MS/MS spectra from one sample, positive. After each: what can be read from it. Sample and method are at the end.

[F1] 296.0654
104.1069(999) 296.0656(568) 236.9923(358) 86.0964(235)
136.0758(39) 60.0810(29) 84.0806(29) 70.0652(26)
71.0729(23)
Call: Glycero-3-phosphocholine, C[N+](C)(C)CCOP(=O)([O-])OCC(O)CO; C8H20NO6P, [M+K]+. No standard was run. Retention 26 s.
Chance of each structure for C8H20NO6P [M+K]+: Glycero-3-phosphocholine, C[N+](C)(C)CCOP(=O)([O-])OCC(O)CO (95%) | something else (5%)
Assigned peaks: 296.0656: precursor | 236.9923: C5H11KO6P+ | 104.1069: C5H14NO+ choline | 86.0964: C5H12N+

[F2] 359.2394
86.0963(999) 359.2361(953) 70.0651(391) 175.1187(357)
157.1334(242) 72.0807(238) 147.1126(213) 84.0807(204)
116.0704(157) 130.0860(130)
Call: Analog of leucylisoleucylarginine (CCC(C)C(NC(=O)C(N)CC(C)C)C(=O)NC(CCCN=C(N)N)C(=O)O); mass difference -42.0470, -C3H6. (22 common, 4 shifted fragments) Likely C15H30N6O4, observed as [M+H]+. The scaffold is a hypothesis. Retention 24 s.
Assigned peaks: 359.2361: precursor | 175.1187: C6H15N4O2+ | 157.1334: C8H17N2O+ | 147.1126: C6H15N2O2+ | 130.0860: C6H12NO2+ | 116.0704: C5H10NO2+ | 86.0963: C5H12N+ | 84.0807: C5H10N+ | 72.0807: C4H10N+ | 70.0651: C4H8N+

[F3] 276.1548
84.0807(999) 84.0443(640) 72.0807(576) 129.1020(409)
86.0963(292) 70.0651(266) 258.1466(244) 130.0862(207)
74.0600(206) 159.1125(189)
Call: Ion C11H22N3O5+, likely [M+H]+ of C11H21N3O5; structure open. Retention 25 s.
Assigned peaks: 159.1125: C7H15N2O2+ | 130.0862: C6H12NO2+ | 129.1020: C6H13N2O+ | 86.0963: C5H12N+ | 84.0807: C5H10N+ | 84.0443: C4H6NO+ | 74.0600: C3H8NO+ | 72.0807: C4H10N+ | 70.0651: C4H8N+

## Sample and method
Organism or sample type: Mus musculus
Acquired on: Q Exactive
Preparation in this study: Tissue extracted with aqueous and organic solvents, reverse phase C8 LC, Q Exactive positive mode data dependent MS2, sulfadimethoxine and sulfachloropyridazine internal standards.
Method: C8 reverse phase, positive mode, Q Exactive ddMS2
Distance from anus: 50 cm
Time: 12 days post infection
Health: Chagas disease
Setting: duodenum
Material: small intestine tissue
Treatment: Trypanosoma cruzi infection
Study: Mice GIMap Small-Intestine Positive
